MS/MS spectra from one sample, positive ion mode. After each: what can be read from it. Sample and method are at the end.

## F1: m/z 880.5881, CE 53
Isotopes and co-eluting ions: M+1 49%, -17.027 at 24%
[65.0388,8] (C5H5+)
[67.0546,100] (C5H7+)
[69.0701,13] (C5H9+)
[79.0545,33] (C6H7+)
[81.0702,44] (C6H9+)
[91.0544,23] (C7H7+)
[91.9511,21]
[93.0703,11] (C7H9+)
[95.0494,11] (C6H7O+)
[95.0857,21] (C7H11+)
[98.9847,16] (H4O4P+)
[105.0705,6] (C8H9+)
[119.0376,6]
[148.1587,6]
[208.8063,6]
[603.5360,91] (C39H71O4+)
[857.2224,7]
[863.4053,7]
Identity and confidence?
Level 3: PI 36:2 | C45H83O13P | [M+NH4]+. Only the total of carbons and double bonds is known. Elutes at 7.1 min.

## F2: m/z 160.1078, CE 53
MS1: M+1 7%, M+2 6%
[58.0656,5] (C3H8N+)
[59.0496,100] (C3H7O+)
[69.0337,9] (C4H5O+)
[86.0603,19] (C4H8NO+)
[101.0601,97] (C5H9O2+)
[118.0866,4] (C5H12NO2+)
[160.1084,32] (C6H14N3O2+ (precursor))
Which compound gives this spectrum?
C6H14N3O2+; most likely C6H13N3O2 as [M+H]+. No structure assigned. Likely class: Carboxylic acids and derivatives. Elutes at 7.4 min.
Candidates for C6H13N3O2 [M+H]+, with the chance of each: 49% Guanidinobutyric acid methyl ester, COC(=O)CCCNC(=N)N | 51% none of these

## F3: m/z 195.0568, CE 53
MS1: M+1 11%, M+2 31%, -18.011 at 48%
[89.0390,13] (C7H5+)
[90.0468,5]
[91.0544,5] (C7H7+)
[98.9998,5] (C5H4Cl+)
[115.0546,51] (C9H7+)
[116.0623,40] (C9H8+•)
[117.0700,6] (C9H9+)
[125.0157,100] (C7H6Cl+)
[138.9950,10] (C7H4ClO+)
[139.0061,7]
[141.0703,10] (C11H9+)
[142.0781,11] (C11H10+•)
[151.0314,37] (C9H8Cl+)
[195.0579,19] (C11H12ClO+ (precursor))
Annotation?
Ion formula C11H12ClO+; adduct and structure open. Elutes at 6.8 min.

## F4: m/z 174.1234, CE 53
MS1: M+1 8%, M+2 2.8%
[57.0452,45] (C2H5N2+)
[69.0337,7] (C4H5O+)
[69.8914,6]
[71.0606,100] (C3H7N2+)
[86.0602,10] (C4H8NO+)
[87.0443,54] (C4H7O2+)
[91.9516,8]
[125.0714,9] (C6H9N2O+)
[144.0813,9]
[174.1242,97] (C7H16N3O2+ (precursor))
Which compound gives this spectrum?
C7H16N3O2+; most likely C7H15N3O2 as [M+H]+. No structure assigned. Elutes at 7.2 min.
Candidates for C7H15N3O2 [M+H]+, with the chance of each: 21% CN=C(NC)NCCCC(=O)O (in silico) | 79% none of these

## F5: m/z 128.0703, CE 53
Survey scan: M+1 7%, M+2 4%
[55.0421,4]
[55.0548,6] (C4H7+)
[58.0291,5] (C2H4NO+)
[67.0418,4]
[70.0654,100] (C4H8N+)
[82.0654,17] (C5H8N+)
[83.0732,6]
[100.0760,61] (C5H10NO+)
[128.0708,28] (C6H10NO2+ (precursor))
What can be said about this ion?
Ion formula C6H10NO2+; adduct and structure open. Possibly formed in the source. Elutes at 7.7 min.

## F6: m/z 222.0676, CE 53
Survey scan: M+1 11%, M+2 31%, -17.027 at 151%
[67.0545,15] (C5H7+)
[82.0655,12] (C5H8N+)
[89.0388,13] (C7H5+)
[115.0546,18] (C9H7+)
[125.0156,100] (C7H6Cl+)
[128.0616,7]
[130.0408,9]
[130.0656,18] (C9H8N+)
[131.0738,13] (C9H9N+•)
[138.0109,14] (C7H5ClN+)
[141.0703,24] (C11H9+)
[142.0784,18] (C11H10+•)
[166.0425,8] (C9H9ClN+)
[168.0815,10] (C12H10N+)
[177.0464,11] (C11H10Cl+)
[179.0633,12] (C11H12Cl+)
[194.0740,10] (C11H13ClN+)
[222.0688,34] (C12H13ClNO+ (precursor))
Identity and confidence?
Ion formula C12H13ClNO+; adduct and structure open. Elutes at 7.0 min.

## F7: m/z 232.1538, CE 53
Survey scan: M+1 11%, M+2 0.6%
[57.0340,7] (C3H5O+)
[60.0812,6] (C3H10N+)
[85.0286,100] (C4H5O2+)
[173.0824,4] (C8H13O4+)
[232.1549,20] (C11H22NO4+ (precursor))
What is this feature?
Lipid CAR 4:0 (C11H22NO4, [M]+), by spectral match. (acylcarnitine). Elutes at 7.8 min.

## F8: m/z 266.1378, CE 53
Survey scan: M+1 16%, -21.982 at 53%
[53.0390,5] (C4H5+)
[57.0340,9] (C3H5O+)
[60.0813,6] (C3H10N+)
[79.0545,4] (C6H7+)
[85.0287,100] (C4H5O2+)
[95.0496,14] (C6H7O+)
[105.0337,16] (C7H5O+)
[105.0451,7]
[207.0652,5] (C11H11O4+)
[266.1386,28] (C14H20NO4+ (precursor))
What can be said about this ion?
Ion formula C14H20NO4+; adduct and structure open. Elutes at 7.3 min.

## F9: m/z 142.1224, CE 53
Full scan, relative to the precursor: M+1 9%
[56.0823,7]
[58.0656,45] (C3H8N+)
[84.0810,85] (C5H10N+)
[91.9501,10]
[100.0759,14] (C5H10NO+)
[101.0165,8]
[101.0796,15]
[107.1452,6]
[112.1365,8]
[124.1120,12] (C8H14N+)
[130.8628,7]
[142.1230,100] (C8H16NO+ (precursor))
What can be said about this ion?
Ion formula C8H16NO+; adduct and structure open. Elutes at 7.2 min.

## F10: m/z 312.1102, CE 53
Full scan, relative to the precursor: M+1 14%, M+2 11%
[56.0499,28] (C3H6N+)
[61.0111,100] (C2H5S+)
[69.0337,17] (C4H5O+)
[70.0653,11] (C4H8N+)
[81.0336,9] (C5H5O+)
[85.0286,16] (C4H5O2+)
[87.0265,16] (C4H7S+)
[90.0844,10]
[91.9489,13]
[98.0600,10] (C5H8NO+)
[104.0530,26] (C4H10NS+)
[133.0321,23] (C5H9O2S+)
[150.0587,17] (C5H12NO2S+)
[192.0698,12] (C7H14NO3S+)
[276.0901,13] (C11H18NO5S+)
[287.2905,9]
[294.1017,14] (C11H20NO6S+)
[312.1122,15] (C11H22NO7S+ (precursor))
What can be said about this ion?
C11H22NO7S+; most likely C11H21NO7S as [M+H]+. No structure assigned. Elutes at 7.2 min.

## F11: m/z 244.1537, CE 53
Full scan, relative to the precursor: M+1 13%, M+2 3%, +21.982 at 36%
[55.0548,15] (C4H7+)
[57.0340,9] (C3H5O+)
[83.0493,7] (C5H7O+)
[85.0287,100] (C4H5O2+)
[185.0816,5]
[244.1552,17] (C12H22NO4+ (precursor))
Annotation?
CAR 5:1, C12H22NO4, [M]+ (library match). The chain is known only by its carbons and double bonds. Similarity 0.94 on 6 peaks. Elutes at 7.3 min.

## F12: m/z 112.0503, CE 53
[52.0186,4] (C3H2N+)
[67.0293,7] (C3H3N2+)
[68.0136,8] (C3H2NO+)
[69.0450,13] (C3H5N2+)
[71.0130,2]
[94.0403,6] (C4H4N3+)
[95.0243,47] (C4H3N2O+)
[112.0509,100] (C4H6N3O+ (precursor))
Best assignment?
[M+H]+, C4H5N3O, Nc1ccnc(=O)[nH]1, Cytosine [level 2]. Class: Diazines. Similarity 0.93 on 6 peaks. Elutes at 7.6 min.

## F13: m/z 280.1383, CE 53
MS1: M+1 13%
[55.0546,44] (C4H7+)
[57.0341,22] (C3H5O+)
[57.0703,22] (C4H9+)
[58.0290,16] (C2H4NO+)
[69.0337,16] (C4H5O+)
[72.0811,100] (C4H10N+)
[84.0812,17] (C5H10N+)
[85.0287,39] (C4H5O2+)
[86.0966,15] (C5H12N+)
[103.0546,21] (C8H7+)
[104.0579,25]
[114.0918,54] (C6H12NO+)
[118.0867,39] (C5H12NO2+)
[120.0815,26] (C8H10N+)
[121.0847,28]
[160.0971,24] (C7H14NO3+)
[262.1290,27] (C11H20NO6+)
[280.1412,17] (C11H22NO7+ (precursor))
Identity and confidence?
C11H22NO7+; most likely C11H21NO7 as [M+H]+. No structure assigned. Elutes at 7.2 min.
Candidates for C11H21NO7 [M+H]+, with the chance of each: 15% CC(C)C(NC1OC(CO)C(O)C(O)C1O)C(=O)O | 12% CC(C)C(NC(C=O)C(O)C(O)C(O)CO)C(=O)O | 4% Fructosyl valine, CC(C)C(NC1(CO)OC(CO)C(O)C1O)C(=O)O | 3% CC(C)C(N)C(=O)OC(C=O)C(O)C(O)C(O)CO | 66% none of these

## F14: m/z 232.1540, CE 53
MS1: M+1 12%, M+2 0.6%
[57.0340,7] (C3H5O+)
[60.0813,6] (C3H10N+)
[85.0287,100] (C4H5O2+)
[173.0814,6] (C8H13O4+)
[232.1550,25] (C11H22NO4+ (precursor))
What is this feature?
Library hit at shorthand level: CAR 4:0 | C11H22NO4 | [M]+. The spectrum gives chain length, not branching or attachment site. Belongs to acylcarnitine. Elutes at 7.4 min.

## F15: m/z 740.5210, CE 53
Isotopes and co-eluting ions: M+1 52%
[55.0547,50] (C4H7+)
[57.0704,27] (C4H9+)
[67.0546,100] (C5H7+)
[79.0546,71] (C6H7+)
[81.0702,52] (C6H9+)
[83.0923,12]
[91.0546,46] (C7H7+)
[91.9484,12]
[91.9534,13]
[93.0700,12] (C7H9+)
[95.0496,19] (C6H7O+)
[95.0857,27] (C7H11+)
[208.8663,11]
[242.8092,13]
[419.1965,13]
[551.0009,15]
[599.5021,66]
[740.5212,55] (C41H75NO8P+ (precursor))
Identity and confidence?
phosphatidylethanolamine; PE 36:4; C41H74NO8P; [M+H]+. Elutes at 7.1 min.

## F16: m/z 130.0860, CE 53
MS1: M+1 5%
[70.0654,100] (C4H8N+)
[72.9375,8]
[74.0966,8] (C4H12N+)
[84.0812,12] (C5H10N+)
[87.0047,8]
[88.0392,9] (C3H6NO2+)
[91.9528,21]
[113.9644,15]
[119.9480,6]
[130.0868,24] (C6H12NO2+ (precursor))
What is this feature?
C6H12NO2+; most likely C6H11NO2 as [M+H]+. No structure assigned. Elutes at 6.8 min.
Candidates for C6H11NO2 [M+H]+, with the chance of each: 5% 3-iminohexanoic acid, CCCC(=N)CC(=O)O | 5% O=C(O)CC1CCCN1 | 90% none of these

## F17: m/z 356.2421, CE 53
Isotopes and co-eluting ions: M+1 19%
[55.0547,7] (C4H7+)
[57.0339,12] (C3H5O+)
[58.0656,6] (C3H8N+)
[60.0812,12] (C3H10N+)
[67.0546,12] (C5H7+)
[79.0544,32] (C6H7+)
[81.0701,13] (C6H9+)
[85.0286,100] (C4H5O2+)
[91.0546,21] (C7H7+)
[93.0699,24] (C7H9+)
[95.0496,22] (C6H7O+)
[95.0858,5] (C7H11+)
[107.0859,10] (C8H11+)
[121.0652,10] (C8H9O+)
[135.1173,17] (C10H15+)
[273.9955,5]
[313.0197,5]
[356.2444,68] (C19H34NO5+ (precursor))
Which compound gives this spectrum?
acylcarnitine; CAR 12:2;O; C19H33NO5; [M+H]+. Elutes at 7.6 min.

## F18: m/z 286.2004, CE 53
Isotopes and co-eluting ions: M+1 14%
[55.0548,15] (C4H7+)
[57.0339,10] (C3H5O+)
[60.0813,8] (C3H10N+)
[85.0287,100] (C4H5O2+)
[97.1016,4] (C7H13+)
[286.2016,38] (C15H28NO4+ (precursor))
What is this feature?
Ion formula C15H28NO4+; adduct and structure open. Likely class: Fatty Acyls. Elutes at 6.8 min.

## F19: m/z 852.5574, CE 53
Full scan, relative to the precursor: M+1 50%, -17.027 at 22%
[65.0390,13] (C5H5+)
[67.0546,100] (C5H7+)
[69.0703,13] (C5H9+)
[79.0544,37] (C6H7+)
[81.0703,57] (C6H9+)
[91.0545,15] (C7H7+)
[93.0703,12] (C7H9+)
[95.0495,12] (C6H7O+)
[95.0859,18] (C7H11+)
[98.9845,13] (H4O4P+)
[109.1025,6] (C8H13+)
[221.2554,7]
[292.2115,6]
[364.9195,6]
[575.5058,75] (C37H67O4+)
[596.2391,6]
[652.2689,6]
[653.1912,7]
Annotation?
Lipid: PI 34:2 (C43H79O13P, [M+NH4]+). Elutes at 7.1 min.

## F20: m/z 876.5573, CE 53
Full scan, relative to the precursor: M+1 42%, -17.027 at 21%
[65.0390,22] (C5H5+)
[67.0545,60] (C5H7+)
[69.0701,9] (C5H9+)
[71.0859,7] (C5H11+)
[79.0544,48] (C6H7+)
[81.0701,26] (C6H9+)
[91.0545,97] (C7H7+)
[91.9491,21]
[93.0703,15] (C7H9+)
[95.0496,36] (C6H7O+)
[95.0859,15] (C7H11+)
[98.9846,9] (H4O4P+)
[105.0455,11]
[105.0702,20] (C8H9+)
[115.0544,6] (C9H7+)
[119.0861,7] (C9H11+)
[129.0705,7] (C10H9+)
[599.5049,100] (C39H67O4+)
What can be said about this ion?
Fragments are those of a phosphatidylinositol. Mass fits PI 36:4, C45H79O13P, as [M+NH4]+. Elutes at 7.0 min.

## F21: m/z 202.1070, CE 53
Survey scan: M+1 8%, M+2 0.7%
[70.0654,100] (C4H8N+)
[82.0653,20] (C5H8N+)
[87.0443,4] (C4H7O2+)
[100.0760,69] (C5H10NO+)
[128.0710,67] (C6H10NO2+)
[156.1024,29] (C8H14NO2+)
[202.1078,23] (C9H16NO4+ (precursor))
What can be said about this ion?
Ion formula C9H16NO4+; adduct and structure open. Elutes at 7.7 min.

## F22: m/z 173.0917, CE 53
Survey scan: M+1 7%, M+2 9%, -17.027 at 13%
[57.0340,10] (C3H5O+)
[58.0656,22] (C3H8N+)
[59.0469,8]
[59.0496,51] (C3H7O+)
[68.0497,11] (C4H6N+)
[70.0656,29] (C4H8N+)
[84.0811,22] (C5H10N+)
[85.0287,100] (C4H5O2+)
[86.0967,57] (C5H12N+)
[87.0555,9] (C3H7N2O+)
[91.9503,8]
[110.0600,9] (C6H8NO+)
[114.0555,22] (C5H8NO2+)
[127.0876,6] (C6H11N2O+)
[128.0710,12] (C6H10NO2+)
[132.1021,11]
[156.0659,16] (C7H10NO3+)
[173.0934,8] (C7H13N2O3+ (precursor))
Which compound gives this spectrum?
Ion formula C7H13N2O3+; adduct and structure open. Elutes at 7.5 min.
Candidates for C7H12N2O3 [M+H]+, with the chance of each: 53% prop-2-enyl (2S)-2,4-diamino-4-oxobutanoate, C=CCOC(=O)C(N)CC(N)=O | 4% 4-amino-4-oxo-2-(prop-2-enylamino)butanoic acid, C=CCNC(CC(N)=O)C(=O)O | 43% none of these

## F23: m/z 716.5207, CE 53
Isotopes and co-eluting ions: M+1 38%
[53.0391,11] (C4H5+)
[55.0548,51] (C4H7+)
[57.0703,36] (C4H9+)
[65.0390,13] (C5H5+)
[67.0546,100] (C5H7+)
[69.0701,16] (C5H9+)
[71.0858,10] (C5H11+)
[79.0545,34] (C6H7+)
[81.0701,59] (C6H9+)
[83.0857,5] (C6H11+)
[91.0547,20] (C7H7+)
[91.9486,12]
[93.0704,9] (C7H9+)
[95.0496,12] (C6H7O+)
[95.0858,26] (C7H11+)
[373.3702,5]
[575.5046,73] (C37H67O4+)
[716.5247,62] (C39H75NO8P+ (precursor))
Best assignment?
Fragments are those of a phosphatidylethanolamine. Mass fits PE 34:2, C39H74NO8P, as [M+H]+. Elutes at 7.1 min.

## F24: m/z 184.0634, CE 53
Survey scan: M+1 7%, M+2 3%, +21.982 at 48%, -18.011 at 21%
[50.9985,8]
[58.0656,15] (C3H8N+)
[60.0813,54] (C3H10N+)
[85.9964,9]
[86.0970,10] (C5H12N+)
[91.9501,11]
[104.1073,100] (C5H14NO+)
[184.0644,41] (C5H14NO4S+ (precursor))
Which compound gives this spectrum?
Ion formula C5H14NO4S+; adduct and structure open. Likely class: Organic sulfuric acids and derivatives. Elutes at 6.8 min.

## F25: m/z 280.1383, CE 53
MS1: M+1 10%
[53.0391,12] (C4H5+)
[55.0549,49] (C4H7+)
[56.0500,17] (C3H6N+)
[58.0293,15] (C2H4NO+)
[59.0371,16]
[69.0338,20] (C4H5O+)
[72.0810,100] (C4H10N+)
[84.0811,12] (C5H10N+)
[85.0288,21] (C4H5O2+)
[86.0967,25] (C5H12N+)
[97.0287,13] (C5H5O2+)
[114.0918,60] (C6H12NO+)
[118.0865,34] (C5H12NO2+)
[160.0973,22] (C7H14NO3+)
[216.1232,15] (C10H18NO4+)
[244.1179,14] (C11H18NO5+)
[262.1295,20] (C11H20NO6+)
[280.1389,21] (C11H22NO7+ (precursor))
What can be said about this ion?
C11H22NO7+; most likely C11H21NO7 as [M+H]+. No structure assigned. Elutes at 6.8 min.
Candidates for C11H21NO7 [M+H]+, with the chance of each: 15% CC(C)C(NC1OC(CO)C(O)C(O)C1O)C(=O)O | 12% CC(C)C(NC(C=O)C(O)C(O)C(O)CO)C(=O)O | 4% Fructosyl valine, CC(C)C(NC1(CO)OC(CO)C(O)C1O)C(=O)O | 3% CC(C)C(N)C(=O)OC(C=O)C(O)C(O)C(O)CO | 66% none of these

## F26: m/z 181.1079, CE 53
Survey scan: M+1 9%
[54.0343,22] (C3H4N+)
[57.9353,14]
[81.0450,100] (C4H5N2+)
[116.9721,7]
[122.0716,18] (C6H8N3+)
[139.0980,12] (C6H11N4+)
[181.1092,36] (C8H13N4O+ (precursor))
Annotation?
Ion formula C8H13N4O+; adduct and structure open. Elutes at 7.8 min.

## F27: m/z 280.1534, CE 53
[55.0547,6] (C4H7+)
[57.0339,8] (C3H5O+)
[60.0812,9] (C3H10N+)
[65.0388,4] (C5H5+)
[72.0810,12] (C4H10N+)
[84.0811,6] (C5H10N+)
[85.0286,100] (C4H5O2+)
[91.0545,53] (C7H7+)
[114.0919,7] (C6H12NO+)
[280.1554,38] (C15H22NO4+ (precursor))
What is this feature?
Ion formula C15H22NO4+; adduct and structure open. Likely class: Fatty Acyls. Elutes at 7.3 min.

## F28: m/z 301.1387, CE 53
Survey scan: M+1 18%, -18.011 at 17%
[69.0336,18] (C4H5O+)
[79.0543,52] (C6H7+)
[85.0288,17] (C4H5O2+)
[91.0546,23] (C7H7+)
[91.9507,26]
[93.0577,55] (C6H7N+•)
[106.0656,100] (C7H8N+)
[108.0811,29] (C7H10N+)
[134.0609,91] (C8H8NO+)
[151.0869,90] (C8H11N2O+)
[219.0421,18]
[254.1102,21]
[264.0836,20]
[267.2500,18]
[283.1292,37] (C13H19N2O5+)
[286.0349,19]
[301.1417,26] (C13H21N2O6+ (precursor))
What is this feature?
Ion formula probably C13H21N2O6+. Elutes at 7.1 min.

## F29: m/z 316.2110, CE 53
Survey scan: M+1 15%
[55.0547,22] (C4H7+)
[57.0339,9] (C3H5O+)
[57.0703,5] (C4H9+)
[58.0656,5] (C3H8N+)
[60.0812,19] (C3H10N+)
[67.0546,50] (C5H7+)
[69.0702,83] (C5H9+)
[71.0492,7] (C4H7O+)
[84.0810,8] (C5H10N+)
[85.0288,14] (C4H5O2+)
[93.0701,13] (C7H9+)
[95.0858,100] (C7H11+)
[113.0964,62] (C7H13O+)
[116.0018,5]
[168.9523,6]
[316.2130,88] (C16H30NO5+ (precursor))
Best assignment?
Ion formula C16H30NO5+; adduct and structure open. Elutes at 7.4 min.

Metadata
Species: Rattus norvegicus
Acquired on: Thermo Q Exactive Orbitrap
Study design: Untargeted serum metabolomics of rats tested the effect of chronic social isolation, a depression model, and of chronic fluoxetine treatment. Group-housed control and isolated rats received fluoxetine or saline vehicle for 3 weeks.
This injection: material: serum; health: chronic social isolation (depression model); treatment: vehicle (saline); time: 3 weeks treatment; chromatography: HILIC; SeQuant ZIC-HILIC (150 x 2.1mm,5um)
Project: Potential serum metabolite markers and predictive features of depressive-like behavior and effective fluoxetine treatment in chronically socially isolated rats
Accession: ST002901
